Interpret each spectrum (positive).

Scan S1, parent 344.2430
55.055(32) C4H7+ | 67.054(48) C5H7+ | 79.054(43) C6H7+ | 81.070(54) C6H9+ | 84.081(60) | 91.054(33) C7H7+ | 93.070(49) C7H9+ | 95.086(45) C7H11+ | 273.184(64) C18H25O2+ | 291.195(100) C18H27O3+
Ion formula C18H34NO5+; adduct and structure open. tR 5.5 min.

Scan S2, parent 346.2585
67.054(59) C5H7+ | 79.054(44) C6H7+ | 81.070(73) C6H9+ | 91.054(37) C7H7+ | 93.070(50) C7H9+ | 95.086(46) C7H11+ | 105.070(34) C8H9+ | 107.086(47) C8H11+ | 195.138(38) | 275.200(100) C18H27O2+
Likely formula C18H32O5 ([M+NH4]+, ion C18H36NO5+). tR 5.5 min.

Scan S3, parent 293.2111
67.054(46) C5H7+ | 79.054(40) C6H7+ | 81.070(63) C6H9+ | 91.054(39) C7H7+ | 93.070(45) C7H9+ | 95.049(52) C6H7O+ | 95.085(44) C7H11+ | 107.085(43) C8H11+ | 275.200(100) C18H27O2+ | 293.211(100) C18H29O3+ precursor
Ion formula C18H29O3+; adduct and structure open. Likely class: Fatty Acyls. tR 5.5 min.

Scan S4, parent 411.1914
106.065(13) C7H8N+ | 121.028(19) C7H5O2+ | 148.075(36) C9H10NO+ | 166.086(100) C9H12NO2+ | 224.107(6) C15H14NO+ | 226.086(6) C14H12NO2+ | 268.096(6) C16H14NO3+ | 273.159(19) C16H21N2O2+ | 286.107(17) C16H16NO4+ | 291.170(19) C16H23N2O3+
Likely formula C23H26N2O5 ([M+H]+, ion C23H27N2O5+). Likely class: Benzene and substituted derivatives. tR 5.5 min.

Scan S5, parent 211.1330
67.054(41) C5H7+ | 79.054(32) C6H7+ | 81.070(90) C6H9+ | 91.054(45) C7H7+ | 105.070(58) C8H9+ | 119.085(49) C9H11+ | 123.117(33) C9H15+ | 147.117(100) C11H15+ | 157.101(27) C12H13+ | 175.111(33) C12H15O+
Ion formula C12H19O3+; adduct and structure open. tR 5.5 min.

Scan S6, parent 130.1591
57.070(6) C4H9+ | 74.024(11) | 74.096(7) C4H12N+ | 77.999(2) | 84.081(6) | 86.096(3) C5H12N+ | 87.004(10) | 88.112(57) C5H14N+ | 130.159(100) C8H20N+ precursor
Ion formula C8H20N+; adduct and structure open. Likely class: Organonitrogen compounds. tR 5.5 min.

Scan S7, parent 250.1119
69.070(24) C5H9+ | 134.046(21) C5H4N5+ | 165.023(9) C6H5N4S+ | 182.049(100) C6H8N5S+ | 194.049(15) C7H8N5S+ | 250.112(64) C11H16N5S+ precursor
Ion formula C11H16N5S+; adduct and structure open. Likely class: Imidazopyrimidines. tR 5.5 min.

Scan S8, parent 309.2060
55.054(32) C4H7+ | 67.054(41) C5H7+ | 79.054(34) C6H7+ | 81.070(65) C6H9+ | 93.070(43) C7H9+ | 105.070(33) C8H9+ | 107.085(36) C8H11+ | 193.122(37) | 273.184(54) C18H25O2+ | 291.195(100) C18H27O3+
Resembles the [M+H-2H2O]+ spectrum of FA 18:2;O3 (m/z 293.2111); the precursor differs by +O. (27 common, 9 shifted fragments) Ion formula C18H29O4+. Likely change: an extra oxygen (hydroxylated or oxidized form). The scaffold is a hypothesis. tR 5.5 min.

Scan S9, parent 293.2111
55.054(26) C4H7+ | 67.054(32) C5H7+ | 79.054(30) C6H7+ | 81.070(48) C6H9+ | 93.070(34) C7H9+ | 95.049(48) C6H7O+ | 95.085(29) C7H11+ | 151.112(32) C10H15O+ | 275.200(60) C18H27O2+ | 293.211(100) C18H29O3+ precursor
Ion formula C18H29O3+; adduct and structure open. Likely class: Fatty Acyls. tR 5.5 min.

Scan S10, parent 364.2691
55.055(33) C4H7+ | 67.054(47) C5H7+ | 79.054(26) C6H7+ | 81.070(47) C6H9+ | 93.070(36) C7H9+ | 95.085(41) C7H11+ | 109.101(36) C8H13+ | 139.112(36) C9H15O+ | 173.117(26) C9H17O3+ | 293.211(100) C18H29O3+
Likely formula C18H34O6 ([M+NH4]+, ion C18H38NO6+). Likely class: Fatty Acyls. tR 5.5 min.

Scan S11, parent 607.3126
106.065(10) C7H8N+ | 148.076(44) C9H10NO+ | 166.086(100) C9H12NO2+ | 180.102(5) C10H14NO2+ | 273.160(4) C16H21N2O2+ | 291.170(35) C16H23N2O3+
Ion formula C33H43N4O7+; adduct and structure open. Likely class: Tetrapyrroles and derivatives. tR 5.5 min.

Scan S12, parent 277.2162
67.054(25) C5H7+ | 79.054(30) C6H7+ | 81.070(27) C6H9+ | 91.054(17) C7H7+ | 93.070(43) C7H9+ | 95.085(21) C7H11+ | 107.086(25) C8H11+ | 121.101(16) C9H13+ | 135.117(19) C10H15+ | 277.216(100) C18H29O2+ precursor
Ion formula C18H29O2+; adduct and structure open. tR 5.6 min.

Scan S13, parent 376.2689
55.054(32) C4H7+ | 67.054(58) C5H7+ | 69.070(34) C5H9+ | 79.054(38) C6H7+ | 81.070(70) C6H9+ | 93.070(41) C7H9+ | 95.086(46) C7H11+ | 107.085(36) C8H11+ | 305.210(69) C19H29O3+ | 323.220(100) C19H31O4+
Likely formula C19H34O6 ([M+NH4]+, ion C19H38NO6+). tR 5.6 min.

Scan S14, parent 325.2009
55.054(57) C4H7+ | 67.054(47) C5H7+ | 79.054(40) C6H7+ | 81.070(46) C6H9+ | 83.049(76) C5H7O+ | 91.054(39) C7H7+ | 93.070(58) C7H9+ | 95.085(46) C7H11+ | 289.180(100) C18H25O3+ | 325.201(41) C18H29O5+ precursor
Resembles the [M+H-H2O]+ spectrum of FA 18:2;O3 (m/z 311.2217); the precursor differs by +O -H2. (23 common, 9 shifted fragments) That gives C18H29O5+. Suggests CH2 oxidized to a carbonyl. The formula is firmer than the structure. tR 5.6 min.

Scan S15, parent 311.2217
55.054(51) C4H7+ | 67.054(62) C5H7+ | 79.054(46) C6H7+ | 81.070(58) C6H9+ | 93.070(48) C7H9+ | 95.086(53) C7H11+ | 107.085(45) C8H11+ | 109.101(38) C8H13+ | 275.200(77) C18H27O2+ | 293.210(100) C18H29O3+
Ion formula C18H31O4+; adduct and structure open. tR 5.6 min.

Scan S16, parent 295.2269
55.054(52) C4H7+ | 67.054(72) C5H7+ | 71.086(40) C5H11+ | 79.054(38) C6H7+ | 81.070(66) C6H9+ | 83.085(37) C6H11+ | 93.070(45) C7H9+ | 95.085(58) C7H11+ | 277.216(100) C18H29O2+ | 295.226(36) C18H31O3+ precursor
Ion formula C18H31O3+; adduct and structure open. tR 5.6 min.

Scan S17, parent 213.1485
55.054(21) C4H7+ | 67.054(66) C5H7+ | 69.070(24) C5H9+ | 79.054(37) C6H7+ | 81.070(100) C6H9+ | 91.054(24) C7H7+ | 93.070(58) C7H9+ | 95.085(26) C7H11+ | 107.085(30) C8H11+ | 149.132(35) C11H17+
Ion formula C12H21O3+; adduct and structure open. tR 5.6 min.

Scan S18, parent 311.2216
55.054(60) C4H7+ | 67.054(63) C5H7+ | 79.054(49) C6H7+ | 81.070(70) C6H9+ | 83.085(39) C6H11+ | 93.070(52) C7H9+ | 95.085(50) C7H11+ | 107.085(57) C8H11+ | 275.200(87) C18H27O2+ | 293.211(100) C18H29O3+
Ion formula C18H31O4+; adduct and structure open. tR 5.6 min.

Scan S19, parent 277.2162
67.054(25) C5H7+ | 79.054(36) C6H7+ | 81.070(35) C6H9+ | 91.054(21) C7H7+ | 93.070(49) C7H9+ | 95.085(24) C7H11+ | 107.086(31) C8H11+ | 121.101(23) C9H13+ | 135.117(21) C10H15+ | 277.216(100) C18H29O2+ precursor
Ion formula C18H29O2+; adduct and structure open. tR 5.6 min.

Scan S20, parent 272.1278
120.081(10) C8H10N+ | 134.096(5) C9H12N+ | 179.094(3) C10H13NO2+• | 196.112(6) C14H14N+ | 198.091(4) C13H12NO+ | 199.099(3) C13H13NO+• | 212.107(10) C14H14NO+ | 254.117(9) C16H16NO2+ | 257.104(7) C15H15NO3+• | 272.128(100) C16H18NO3+ precursor
Ion formula C16H18NO3+; adduct and structure open. tR 5.6 min.

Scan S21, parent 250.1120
69.070(21) C5H9+ | 134.046(20) C5H4N5+ | 165.023(10) C6H5N4S+ | 182.049(100) C6H8N5S+ | 194.049(15) C7H8N5S+ | 250.112(63) C11H16N5S+ precursor
Likely formula C11H15N5S ([M+H]+, ion C11H16N5S+). Likely class: Imidazopyrimidines. tR 5.6 min.
Structure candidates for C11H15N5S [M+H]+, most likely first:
- N-(3-methylbut-2-enyl)-2-methylsulfanyl-7H-purin-6-amine, CSc1nc(NCC=C(C)C)c2[nH]cnc2n1, p=34%
- none of these, p=66%

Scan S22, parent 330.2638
55.054(53) C4H7+ | 67.054(88) C5H7+ | 71.086(43) C5H11+ | 81.070(74) C6H9+ | 93.070(41) C7H9+ | 109.101(64) C8H13+ | 173.117(69) C9H17O3+ | 189.112(51) C9H17O4+ | 277.216(100) C18H29O2+ | 295.226(56) C18H31O3+
Likely formula C18H32O4 ([M+NH4]+, ion C18H36NO4+). tR 5.6 min.

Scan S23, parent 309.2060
55.054(46) C4H7+ | 67.054(48) C5H7+ | 79.054(38) C6H7+ | 81.070(72) C6H9+ | 91.054(35) C7H7+ | 93.070(63) C7H9+ | 95.085(43) C7H11+ | 107.086(39) C8H11+ | 273.184(54) | 291.195(100) C18H27O3+
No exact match. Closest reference: FA 18:3;O2 ([M+H-H2O]+ 293.2111), shifted by +15.9949 (+O). (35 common, 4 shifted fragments) That gives C18H29O4+. Likely change: an extra oxygen (hydroxylated or oxidized form). The scaffold is a hypothesis. tR 5.6 min.

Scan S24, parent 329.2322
55.055(40) C4H7+ | 67.054(66) C5H7+ | 69.070(34) C5H9+ | 79.054(46) C6H7+ | 81.070(63) C6H9+ | 93.070(51) C7H9+ | 95.085(64) C7H11+ | 121.101(36) C9H13+ | 275.201(64) C18H27O2+ | 293.211(100) C18H29O3+
Ion formula C18H33O5+; adduct and structure open. tR 5.7 min.

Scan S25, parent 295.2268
55.054(57) C4H7+ | 67.054(78) C5H7+ | 71.085(48) C5H11+ | 79.054(39) C6H7+ | 81.070(63) C6H9+ | 93.070(51) C7H9+ | 95.086(43) C7H11+ | 99.080(44) C6H11O+ | 277.216(100) C18H29O2+ | 295.227(37) C18H31O3+ precursor
Ion formula C18H31O3+; adduct and structure open. tR 5.7 min.

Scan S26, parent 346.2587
67.054(79) C5H7+ | 79.054(58) C6H7+ | 81.070(95) C6H9+ | 91.054(54) C7H7+ | 93.070(61) C7H9+ | 95.085(66) C7H11+ | 107.086(52) C8H11+ | 121.101(45) C9H13+ | 275.200(100) C18H27O2+ | 293.211(90) C18H29O3+
Likely formula C18H32O5 ([M+NH4]+, ion C18H36NO5+). tR 5.7 min.

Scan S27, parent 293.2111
67.054(40) C5H7+ | 79.054(32) C6H7+ | 81.070(45) C6H9+ | 93.070(34) C7H9+ | 95.049(51) C6H7O+ | 95.085(33) C7H11+ | 107.086(32) C8H11+ | 151.112(64) C10H15O+ | 275.200(66) C18H27O2+ | 293.211(100) C18H29O3+ precursor
Ion formula C18H29O3+; adduct and structure open. tR 5.7 min.

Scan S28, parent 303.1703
120.081(5) C8H10N+ | 124.076(15) C7H10NO+ | 148.076(8) C9H10NO+ | 166.086(9) C9H12NO2+ | 180.102(26) C10H14NO2+ | 215.118(9) C13H15N2O+ | 228.125(6) | 230.141(5) | 243.149(68) C15H19N2O+ | 303.170(100) C17H23N2O3+ precursor
Ion formula C17H23N2O3+; adduct and structure open. tR 5.7 min.

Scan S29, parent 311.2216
55.054(55) C4H7+ | 67.054(73) C5H7+ | 79.054(49) C6H7+ | 81.070(74) C6H9+ | 91.054(43) C7H7+ | 93.070(53) C7H9+ | 95.085(70) C7H11+ | 107.085(52) C8H11+ | 275.200(100) C18H27O2+ | 293.211(93) C18H29O3+
Ion formula C18H31O4+; adduct and structure open. tR 5.7 min.

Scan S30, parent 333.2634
67.054(54) C5H7+ | 81.070(61) C6H9+ | 85.101(27) C6H13+ | 95.085(51) C7H11+ | 109.101(21) C8H13+ | 113.096(30) C7H13O+ | 133.101(18) C10H13+ | 149.132(17) C11H17+ | 279.231(100) C18H31O2+ | 297.242(21) C18H33O3+
Likely formula C18H36O5 ([M+H]+, ion C18H37O5+). Likely class: Fatty Acyls. tR 5.7 min.
Structure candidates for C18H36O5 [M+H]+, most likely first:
- CCCCCC(O)C(O)CC(O)CCCCCCCCC(=O)O (in silico), p=5%
- 9,10,13-trihydroxystearic acid, CCCCCC(O)CCC(O)C(O)CCCCCCCC(=O)O, p=4%
- 9,12,13-trihydroxyoctadecanoic acid, CCCCCC(O)C(O)CCC(O)CCCCCCCC(=O)O (in silico), p=3%
- none of these, p=88%

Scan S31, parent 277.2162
67.054(33) C5H7+ | 79.054(41) C6H7+ | 81.070(32) C6H9+ | 93.070(52) C7H9+ | 95.086(21) C7H11+ | 105.070(18) C8H9+ | 107.086(27) C8H11+ | 121.101(23) C9H13+ | 135.117(23) C10H15+ | 277.216(100) C18H29O2+ precursor
Ion formula C18H29O2+; adduct and structure open. tR 5.7 min.

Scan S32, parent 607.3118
106.065(8) C7H8N+ | 148.076(45) C9H10NO+ | 166.086(100) C9H12NO2+ | 273.159(7) C16H21N2O2+ | 291.170(40) C16H23N2O3+
Ion formula C33H43N4O7+; adduct and structure open. Likely class: Tetrapyrroles and derivatives. tR 5.7 min.

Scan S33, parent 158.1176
56.050(41) C3H6N+ | 69.070(22) C5H9+ | 70.065(9) C4H8N+ | 86.096(47) C5H12N+ | 102.055(20) C4H8NO2+ | 112.112(100) C7H14N+ | 130.123(7) C7H16NO+ | 158.117(18) C8H16NO2+ precursor
Likely formula C8H15NO2 ([M+H]+, ion C8H16NO2+). tR 5.7 min.
Structure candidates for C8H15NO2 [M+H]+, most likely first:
- 2-(ethenylamino)-4-methylpentanoic acid, C=CNC(CC(C)C)C(=O)O, p=13%
- 2-methyl-4-(2-methylpropyl)-1,3-oxazolidin-5-one, CC(C)CC1NC(C)OC1=O, p=4%
- none of these, p=83%

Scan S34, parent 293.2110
67.054(43) C5H7+ | 79.054(45) C6H7+ | 81.070(53) C6H9+ | 93.070(48) C7H9+ | 95.049(44) C6H7O+ | 95.085(48) C7H11+ | 105.070(39) C8H9+ | 151.112(65) C10H15O+ | 275.200(78) C18H27O2+ | 293.211(100) C18H29O3+ precursor
Ion formula C18H29O3+; adduct and structure open. Likely class: Fatty Acyls. tR 5.7 min.

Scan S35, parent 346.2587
55.054(59) C4H7+ | 67.054(81) C5H7+ | 69.070(47) C5H9+ | 79.054(57) C6H7+ | 81.070(100) C6H9+ | 93.070(63) C7H9+ | 95.085(58) C7H11+ | 107.085(51) C8H11+ | 275.200(92) C18H27O2+ | 293.210(86) C18H29O3+
Likely formula C18H32O5 ([M+NH4]+, ion C18H36NO5+). tR 5.7 min.

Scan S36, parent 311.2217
55.054(52) C4H7+ | 67.054(74) C5H7+ | 79.054(55) C6H7+ | 81.070(79) C6H9+ | 93.070(58) C7H9+ | 95.085(57) C7H11+ | 99.080(51) C6H11O+ | 107.085(54) C8H11+ | 275.200(100) C18H27O2+ | 293.210(91) C18H29O3+
Ion formula C18H31O4+; adduct and structure open. tR 5.8 min.

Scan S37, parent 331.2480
55.055(34) C4H7+ | 67.054(62) C5H7+ | 69.070(43) C5H9+ | 79.054(35) C6H7+ | 81.070(71) C6H9+ | 93.070(61) C7H9+ | 95.086(65) C7H11+ | 121.101(44) C9H13+ | 277.216(100) C18H29O2+ | 295.226(34) C18H31O3+
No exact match. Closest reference: FA 18:2;O ([M+H]+ 297.2424), shifted by +34.0055 (+H2O2). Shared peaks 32, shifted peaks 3. So [M+H]+ of C18H34O5. Suggests two hydroxyls across a double bond. Treat the relationship as a lead only. tR 5.8 min.

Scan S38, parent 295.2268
55.054(41) C4H7+ | 67.054(63) C5H7+ | 71.085(44) C5H11+ | 79.054(35) C6H7+ | 81.070(56) C6H9+ | 93.070(46) C7H9+ | 95.085(40) C7H11+ | 99.080(37) C6H11O+ | 277.216(100) C18H29O2+ | 295.226(39) C18H31O3+ precursor
Ion formula C18H31O3+; adduct and structure open. tR 5.8 min.

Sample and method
Source: Mus musculus
Mass spectrometer: Q Exactive
Dataset: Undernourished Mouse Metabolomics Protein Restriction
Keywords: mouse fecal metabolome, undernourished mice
